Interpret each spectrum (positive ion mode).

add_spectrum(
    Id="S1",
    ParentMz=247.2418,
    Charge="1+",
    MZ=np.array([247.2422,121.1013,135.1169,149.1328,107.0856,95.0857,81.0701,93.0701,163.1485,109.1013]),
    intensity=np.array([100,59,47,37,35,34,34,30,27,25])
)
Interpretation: Ion formula C18H31+; adduct and structure open. Eluted at 417 s.
Assigned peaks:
- 247.2422 precursor
- 163.1485 C12H19+
- 149.1328 C11H17+
- 135.1169 C10H15+
- 121.1013 C9H13+
- 109.1013 C8H13+
- 107.0856 C8H11+
- 95.0857 C7H11+
- 93.0701 C7H9+
- 81.0701 C6H9+

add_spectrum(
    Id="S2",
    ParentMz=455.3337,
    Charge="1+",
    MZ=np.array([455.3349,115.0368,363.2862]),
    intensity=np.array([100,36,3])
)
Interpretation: C24H48NaO6+; most likely C24H48O6 as [M+Na]+. No structure assigned. Eluted at 418 s.
Assigned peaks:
- 455.3349 precursor
- 363.2862 C21H40NaO3+
- 115.0368 C3H8NaO3+

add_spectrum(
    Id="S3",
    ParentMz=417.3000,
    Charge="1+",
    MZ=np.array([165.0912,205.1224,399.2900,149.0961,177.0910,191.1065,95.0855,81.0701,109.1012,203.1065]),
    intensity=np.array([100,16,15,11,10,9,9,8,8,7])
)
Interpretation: Ion formula C26H41O4+; adduct and structure open. Eluted at 419 s.
Assigned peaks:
- 399.2900 C26H39O3+
- 205.1224 C13H17O2+
- 203.1065 C13H15O2+
- 191.1065 C12H15O2+
- 177.0910 C11H13O2+
- 165.0912 C10H13O2+
- 149.0961 C10H13O+
- 109.1012 C8H13+
- 95.0855 C7H11+
- 81.0701 C6H9+

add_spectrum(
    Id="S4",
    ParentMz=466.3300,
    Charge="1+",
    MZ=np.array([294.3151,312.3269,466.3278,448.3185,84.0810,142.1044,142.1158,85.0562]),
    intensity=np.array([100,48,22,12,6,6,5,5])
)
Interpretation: C23H49NO6P+; most likely C23H48NO6P as [M+H]+. No structure assigned. Class: Glycerophospholipids. Eluted at 419 s.
Assigned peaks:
- 466.3278 precursor
- 448.3185 C23H47NO5P+
- 312.3269 C20H42NO+
- 294.3151 C20H40N+
- 84.0810 C5H10N+

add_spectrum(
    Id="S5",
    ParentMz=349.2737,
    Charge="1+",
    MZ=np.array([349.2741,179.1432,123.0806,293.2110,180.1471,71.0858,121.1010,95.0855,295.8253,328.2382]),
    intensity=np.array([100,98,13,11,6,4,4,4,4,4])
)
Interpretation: Ion formula C22H37O3+; adduct and structure open. Eluted at 420 s.
Assigned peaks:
- 349.2741 precursor
- 293.2110 C18H29O3+
- 179.1432 C12H19O+
- 123.0806 C8H11O+
- 71.0858 C5H11+

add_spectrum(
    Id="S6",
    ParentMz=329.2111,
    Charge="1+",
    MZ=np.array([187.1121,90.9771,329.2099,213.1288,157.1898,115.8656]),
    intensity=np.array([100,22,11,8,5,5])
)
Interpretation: Ion formula C21H29O3+; adduct and structure open. Eluted at 422 s.
Assigned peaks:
- 329.2099 precursor
- 213.1288 C15H17O+
- 187.1121 C13H15O+

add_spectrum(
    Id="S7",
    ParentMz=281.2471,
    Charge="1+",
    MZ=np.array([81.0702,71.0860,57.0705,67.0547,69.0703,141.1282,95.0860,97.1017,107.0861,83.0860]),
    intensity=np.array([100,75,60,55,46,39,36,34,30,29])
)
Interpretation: Ion formula C18H33O2+; adduct and structure open. Class: Fatty Acyls. Eluted at 429 s.
Assigned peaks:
- 141.1282 C9H17O+
- 107.0861 C8H11+
- 97.1017 C7H13+
- 95.0860 C7H11+
- 83.0860 C6H11+
- 81.0702 C6H9+
- 71.0860 C5H11+
- 69.0703 C5H9+
- 67.0547 C5H7+
- 57.0705 C4H9+

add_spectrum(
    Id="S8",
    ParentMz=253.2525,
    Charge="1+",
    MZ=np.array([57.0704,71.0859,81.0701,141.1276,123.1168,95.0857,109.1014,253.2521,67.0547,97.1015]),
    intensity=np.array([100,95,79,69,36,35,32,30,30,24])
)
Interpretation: Ion formula C17H33O+; adduct and structure open. Class: Fatty Acyls. Eluted at 429 s.
Assigned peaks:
- 253.2521 precursor
- 141.1276 C9H17O+
- 123.1168 C9H15+
- 109.1014 C8H13+
- 97.1015 C7H13+
- 95.0857 C7H11+
- 81.0701 C6H9+
- 71.0859 C5H11+
- 67.0547 C5H7+
- 57.0704 C4H9+

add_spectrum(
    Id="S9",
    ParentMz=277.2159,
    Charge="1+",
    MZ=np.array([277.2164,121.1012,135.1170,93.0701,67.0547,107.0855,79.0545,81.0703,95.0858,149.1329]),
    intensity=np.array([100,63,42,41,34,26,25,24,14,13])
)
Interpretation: Ion formula C18H29O2+; adduct and structure open. Class: Fatty Acyls. Eluted at 430 s.
Assigned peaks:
- 277.2164 precursor
- 149.1329 C11H17+
- 135.1170 C10H15+
- 121.1012 C9H13+
- 107.0855 C8H11+
- 95.0858 C7H11+
- 93.0701 C7H9+
- 81.0703 C6H9+
- 79.0545 C6H7+
- 67.0547 C5H7+

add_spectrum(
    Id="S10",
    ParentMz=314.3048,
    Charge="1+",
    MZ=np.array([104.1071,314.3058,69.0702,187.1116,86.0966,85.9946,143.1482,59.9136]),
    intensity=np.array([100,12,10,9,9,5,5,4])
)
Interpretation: C19H40NO2+; most likely C19H39NO2 as [M+H]+. No structure assigned. Eluted at 433 s.
Assigned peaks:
- 314.3058 precursor
- 104.1071 C5H14NO+
- 86.0966 C5H12N+
- 69.0702 C5H9+
Chance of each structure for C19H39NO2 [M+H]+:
- N-[(2R)-1-hydroxy-3-methylbutan-2-yl]tetradecanamide, CCCCCCCCCCCCCC(=O)NC(CO)C(C)C, p=0.16
- none of these, p=0.84

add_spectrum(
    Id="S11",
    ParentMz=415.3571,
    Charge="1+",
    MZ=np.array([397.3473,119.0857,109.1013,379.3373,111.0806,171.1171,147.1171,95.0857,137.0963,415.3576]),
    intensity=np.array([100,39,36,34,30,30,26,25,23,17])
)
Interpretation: C28H47O2+; most likely C28H46O2 as [M+H]+. No structure assigned. Class: Steroids and steroid derivatives. Eluted at 441 s.
Assigned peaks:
- 415.3576 precursor
- 397.3473 C28H45O+
- 379.3373 C28H43+
- 171.1171 C13H15+
- 147.1171 C11H15+
- 137.0963 C9H13O+
- 119.0857 C9H11+
- 111.0806 C7H11O+
- 109.1013 C8H13+
- 95.0857 C7H11+

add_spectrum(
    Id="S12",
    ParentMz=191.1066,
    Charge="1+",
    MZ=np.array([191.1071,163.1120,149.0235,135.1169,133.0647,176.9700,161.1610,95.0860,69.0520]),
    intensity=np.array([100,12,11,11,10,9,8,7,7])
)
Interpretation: Ion formula C12H15O2+; adduct and structure open. Eluted at 444 s.
Assigned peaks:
- 191.1071 precursor
- 163.1120 C11H15O+
- 135.1169 C10H15+
- 133.0647 C9H9O+
- 95.0860 C7H11+

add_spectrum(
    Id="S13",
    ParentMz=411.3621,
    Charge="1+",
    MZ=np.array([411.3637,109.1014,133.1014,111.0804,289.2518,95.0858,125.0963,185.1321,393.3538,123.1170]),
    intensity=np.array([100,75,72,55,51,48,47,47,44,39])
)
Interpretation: Ion formula C29H47O+; adduct and structure open. Eluted at 464 s.
Assigned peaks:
- 411.3637 precursor
- 393.3538 C29H45+
- 289.2518 C20H33O+
- 185.1321 C14H17+
- 133.1014 C10H13+
- 125.0963 C8H13O+
- 123.1170 C9H15+
- 111.0804 C7H11O+
- 109.1014 C8H13+
- 95.0858 C7H11+

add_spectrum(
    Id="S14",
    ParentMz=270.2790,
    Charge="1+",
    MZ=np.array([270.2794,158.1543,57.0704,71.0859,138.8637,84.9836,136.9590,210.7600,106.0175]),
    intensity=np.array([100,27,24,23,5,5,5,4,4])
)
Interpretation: C17H36NO+; most likely C17H35NO as [M+H]+. No structure assigned. Eluted at 472 s.
Assigned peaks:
- 270.2794 precursor
- 158.1543 C9H20NO+
- 71.0859 C5H11+
- 57.0704 C4H9+
Chance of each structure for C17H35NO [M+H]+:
- N,N-bis(2-ethylhexyl)formamide, CCCCC(CC)CN(C=O)CC(CC)CCCC, p=0.28
- N,N-dioctylformamide, CCCCCCCCN(C=O)CCCCCCCC, p=0.06
- N-octylnonanamide, CCCCCCCCNC(=O)CCCCCCCC, p=0.04
- none of these, p=0.62

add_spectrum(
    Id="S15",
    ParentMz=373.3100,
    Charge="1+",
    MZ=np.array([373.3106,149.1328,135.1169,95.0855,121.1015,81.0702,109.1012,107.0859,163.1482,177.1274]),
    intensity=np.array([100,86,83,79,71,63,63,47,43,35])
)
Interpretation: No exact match. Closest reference: Lithocholic acid, CC(CCC(=O)O)C1CCC2C3CCC4CC(O)CCC4(C)C3CCC12C ([M+H-H2O]+ 359.2945), shifted by +14.0157 (+CH2). Ion formula C25H41O2+. Likely change: one more CH2 (methylated form or homolog). The link is tentative. Eluted at 477 s.
Assigned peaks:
- 373.3106 precursor
- 177.1274 C12H17O+
- 163.1482 C12H19+
- 149.1328 C11H17+
- 135.1169 C10H15+
- 121.1015 C9H13+
- 109.1012 C8H13+
- 107.0859 C8H11+
- 95.0855 C7H11+
- 81.0702 C6H9+

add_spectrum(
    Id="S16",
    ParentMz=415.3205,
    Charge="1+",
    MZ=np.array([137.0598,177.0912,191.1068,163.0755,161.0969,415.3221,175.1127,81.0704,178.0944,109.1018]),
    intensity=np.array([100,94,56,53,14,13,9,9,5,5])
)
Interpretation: Ion formula C27H43O3+; adduct and structure open. Class: Prenol lipids. Eluted at 478 s.
Assigned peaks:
- 415.3221 precursor
- 191.1068 C12H15O2+
- 177.0912 C11H13O2+
- 175.1127 C12H15O+
- 163.0755 C10H11O2+
- 161.0969 C11H13O+
- 137.0598 C8H9O2+
- 109.1018 C8H13+
- 81.0704 C6H9+

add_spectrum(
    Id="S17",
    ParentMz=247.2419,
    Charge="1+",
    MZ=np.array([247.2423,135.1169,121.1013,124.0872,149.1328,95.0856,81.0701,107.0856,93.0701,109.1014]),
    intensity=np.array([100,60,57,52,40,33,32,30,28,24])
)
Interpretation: Ion formula C18H31+; adduct and structure open. Eluted at 480 s.
Assigned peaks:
- 247.2423 precursor
- 149.1328 C11H17+
- 135.1169 C10H15+
- 121.1013 C9H13+
- 109.1014 C8H13+
- 107.0856 C8H11+
- 95.0856 C7H11+
- 93.0701 C7H9+
- 81.0701 C6H9+

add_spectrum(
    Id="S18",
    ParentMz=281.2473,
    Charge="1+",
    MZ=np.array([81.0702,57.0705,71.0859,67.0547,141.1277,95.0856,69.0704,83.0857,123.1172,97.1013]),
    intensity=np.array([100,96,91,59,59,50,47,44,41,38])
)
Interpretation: Ion formula C18H33O2+; adduct and structure open. Class: Fatty Acyls. Eluted at 488 s.
Assigned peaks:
- 141.1277 C9H17O+
- 123.1172 C9H15+
- 97.1013 C7H13+
- 95.0856 C7H11+
- 83.0857 C6H11+
- 81.0702 C6H9+
- 71.0859 C5H11+
- 69.0704 C5H9+
- 67.0547 C5H7+
- 57.0705 C4H9+

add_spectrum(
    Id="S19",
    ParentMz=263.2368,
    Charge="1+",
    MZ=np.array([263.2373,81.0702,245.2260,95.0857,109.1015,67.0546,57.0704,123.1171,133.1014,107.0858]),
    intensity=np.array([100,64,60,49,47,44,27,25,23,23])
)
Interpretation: Ion formula C18H31O+; adduct and structure open. Class: Fatty Acyls. Eluted at 489 s.
Assigned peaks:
- 263.2373 precursor
- 245.2260 C18H29+
- 133.1014 C10H13+
- 123.1171 C9H15+
- 109.1015 C8H13+
- 107.0858 C8H11+
- 95.0857 C7H11+
- 81.0702 C6H9+
- 67.0546 C5H7+
- 57.0704 C4H9+

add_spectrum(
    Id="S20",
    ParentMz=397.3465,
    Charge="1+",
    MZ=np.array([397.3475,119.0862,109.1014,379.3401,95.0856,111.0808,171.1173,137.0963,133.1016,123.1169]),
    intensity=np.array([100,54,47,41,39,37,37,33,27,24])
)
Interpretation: Ion formula C28H45O+; adduct and structure open. Class: Steroids and steroid derivatives. Eluted at 527 s.
Assigned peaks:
- 397.3475 precursor
- 171.1173 C13H15+
- 137.0963 C9H13O+
- 133.1016 C10H13+
- 123.1169 C9H15+
- 119.0862 C9H11+
- 111.0808 C7H11O+
- 109.1014 C8H13+
- 95.0856 C7H11+

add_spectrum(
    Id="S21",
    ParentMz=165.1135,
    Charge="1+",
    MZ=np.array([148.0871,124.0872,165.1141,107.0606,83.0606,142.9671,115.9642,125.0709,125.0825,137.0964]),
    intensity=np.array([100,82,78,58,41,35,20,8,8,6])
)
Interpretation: Ion formula C8H13N4+; adduct and structure open. Eluted at 533 s.
Assigned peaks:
- 165.1141 precursor
- 148.0871 C8H10N3+
- 125.0825 C5H9N4+
- 124.0872 C6H10N3+
- 107.0606 C6H7N2+
- 83.0606 C4H7N2+

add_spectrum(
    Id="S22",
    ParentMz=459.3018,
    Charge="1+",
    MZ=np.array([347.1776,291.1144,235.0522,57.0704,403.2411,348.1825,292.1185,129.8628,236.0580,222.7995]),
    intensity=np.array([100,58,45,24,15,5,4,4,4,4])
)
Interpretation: C28H44O3P+; most likely C28H43O3P as [M+H]+. No structure assigned. Eluted at 548 s.
Assigned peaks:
- 403.2411 C24H36O3P+
- 347.1776 C20H28O3P+
- 291.1144 C16H20O3P+
- 235.0522 C12H12O3P+
- 57.0704 C4H9+
Chance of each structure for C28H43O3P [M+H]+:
- bis(2,4-ditert-butylphenyl) hydrogen phosphite, CC(C)(C)c1ccc(OP(O)Oc2ccc(C(C)(C)C)cc2C(C)(C)C)c(C(C)(C)C)c1, p=0.49
- bis(3,5-ditert-butylphenyl) hydrogen phosphite, CC(C)(C)c1cc(OP(O)Oc2cc(C(C)(C)C)cc(C(C)(C)C)c2)cc(C(C)(C)C)c1, p=0.03
- bis(3,4-ditert-butylphenyl) hydrogen phosphite, CC(C)(C)c1ccc(OP(O)Oc2ccc(C(C)(C)C)c(C(C)(C)C)c2)cc1C(C)(C)C, p=0.03
- none of these, p=0.45

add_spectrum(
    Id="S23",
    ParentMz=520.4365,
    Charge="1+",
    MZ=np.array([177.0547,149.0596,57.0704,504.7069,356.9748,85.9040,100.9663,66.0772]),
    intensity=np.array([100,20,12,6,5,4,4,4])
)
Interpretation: C32H58NO4+; most likely C32H54O4 as [M+NH4]+. No structure assigned. Eluted at 604 s.
Assigned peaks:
- 177.0547 C10H9O3+
- 149.0596 C9H9O2+
- 57.0704 C4H9+

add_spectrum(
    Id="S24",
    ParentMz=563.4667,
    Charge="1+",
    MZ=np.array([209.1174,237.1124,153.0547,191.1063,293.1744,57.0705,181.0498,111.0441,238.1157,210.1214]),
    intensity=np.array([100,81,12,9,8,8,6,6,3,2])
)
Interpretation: Ion formula C35H63O5+; adduct and structure open. Eluted at 623 s.
Assigned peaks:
- 293.1744 C17H25O4+
- 237.1124 C13H17O4+
- 209.1174 C12H17O3+
- 191.1063 C12H15O2+
- 181.0498 C9H9O4+
- 153.0547 C8H9O3+
- 111.0441 C6H7O2+
- 57.0705 C4H9+

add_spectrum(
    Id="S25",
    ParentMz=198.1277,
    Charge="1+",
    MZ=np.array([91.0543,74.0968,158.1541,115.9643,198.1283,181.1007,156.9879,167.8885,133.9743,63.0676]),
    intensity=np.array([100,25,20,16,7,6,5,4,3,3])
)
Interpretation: Ion formula C14H16N+; adduct and structure open. Eluted at 642 s.
Assigned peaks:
- 198.1283 precursor
- 181.1007 C14H13+
- 91.0543 C7H7+

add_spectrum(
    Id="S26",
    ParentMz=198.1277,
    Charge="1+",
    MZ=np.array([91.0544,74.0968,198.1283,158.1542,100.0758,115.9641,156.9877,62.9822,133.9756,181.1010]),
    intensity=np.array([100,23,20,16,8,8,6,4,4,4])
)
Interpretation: Ion formula C14H16N+; adduct and structure open. Eluted at 686 s.
Assigned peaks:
- 198.1283 precursor
- 91.0544 C7H7+

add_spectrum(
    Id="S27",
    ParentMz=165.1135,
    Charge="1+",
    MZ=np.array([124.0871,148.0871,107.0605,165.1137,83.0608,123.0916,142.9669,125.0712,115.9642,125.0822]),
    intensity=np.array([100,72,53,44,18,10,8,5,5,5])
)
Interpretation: Ion formula C8H13N4+; adduct and structure open. Eluted at 703 s.
Assigned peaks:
- 165.1137 precursor
- 148.0871 C8H10N3+
- 125.0822 C5H9N4+
- 124.0871 C6H10N3+
- 123.0916 C7H11N2+
- 107.0605 C6H7N2+
- 83.0608 C4H7N2+

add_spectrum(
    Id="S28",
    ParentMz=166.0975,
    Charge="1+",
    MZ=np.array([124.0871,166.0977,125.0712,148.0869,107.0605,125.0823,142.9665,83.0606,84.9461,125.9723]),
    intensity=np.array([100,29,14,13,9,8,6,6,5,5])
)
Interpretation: C8H12N3O+; most likely C8H11N3O as [M+H]+. No structure assigned. Eluted at 704 s.
Assigned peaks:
- 166.0977 precursor
- 148.0869 C8H10N3+
- 125.0712 C6H9N2O+
- 124.0871 C6H10N3+
- 107.0605 C6H7N2+
- 83.0606 C4H7N2+
Chance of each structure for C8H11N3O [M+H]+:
- N-(2,5-dimethylpyrimidin-4-yl)acetamide, CC(=O)Nc1nc(C)ncc1C (in silico), p=0.09
- CC(=O)Nc1cnc(C)nc1C (in silico), p=0.04
- CC(=O)Nc1nc(C)cnc1C (in silico), p=0.04
- none of these, p=0.83

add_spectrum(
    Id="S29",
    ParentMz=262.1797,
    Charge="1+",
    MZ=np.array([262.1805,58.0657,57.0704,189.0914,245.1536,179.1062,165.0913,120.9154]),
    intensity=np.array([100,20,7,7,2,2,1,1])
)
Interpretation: Ion formula C16H24NO2+; adduct and structure open. Eluted at 706 s.
Assigned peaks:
- 262.1805 precursor
- 245.1536 C16H21O2+
- 189.0914 C12H13O2+
- 179.1062 C11H15O2+
- 165.0913 C10H13O2+
- 58.0657 C3H8N+
- 57.0704 C4H9+

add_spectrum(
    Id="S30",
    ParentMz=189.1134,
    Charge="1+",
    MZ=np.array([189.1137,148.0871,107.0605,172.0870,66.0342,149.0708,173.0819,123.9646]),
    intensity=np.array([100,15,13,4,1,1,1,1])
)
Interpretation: Ion formula C10H13N4+; adduct and structure open. Eluted at 707 s.
Assigned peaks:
- 189.1137 precursor
- 173.0819 C9H9N4+
- 172.0870 C10H10N3+
- 148.0871 C8H10N3+
- 107.0605 C6H7N2+
- 66.0342 C4H4N+

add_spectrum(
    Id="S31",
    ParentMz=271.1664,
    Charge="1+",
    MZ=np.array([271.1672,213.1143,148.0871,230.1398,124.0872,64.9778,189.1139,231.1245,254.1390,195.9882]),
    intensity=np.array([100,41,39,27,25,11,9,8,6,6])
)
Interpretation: Ion formula C14H19N6+; adduct and structure open. This ion alone may not settle the call. Eluted at 709 s.
Assigned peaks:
- 271.1672 precursor
- 230.1398 C12H16N5+
- 213.1143 C12H13N4+
- 189.1139 C10H13N4+
- 148.0871 C8H10N3+
- 124.0872 C6H10N3+

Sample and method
Species: Rattus norvegicus
Instrument: Q Exactive
Preparation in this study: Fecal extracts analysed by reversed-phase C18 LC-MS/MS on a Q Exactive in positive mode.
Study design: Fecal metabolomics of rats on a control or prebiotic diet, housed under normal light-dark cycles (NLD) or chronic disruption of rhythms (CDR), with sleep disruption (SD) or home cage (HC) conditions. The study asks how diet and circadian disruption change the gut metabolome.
Treatment: prebiotic diet
Setting: normal light-dark cycle
Material: feces
Dataset: ONR Primary - Rat - fecal
MassIVE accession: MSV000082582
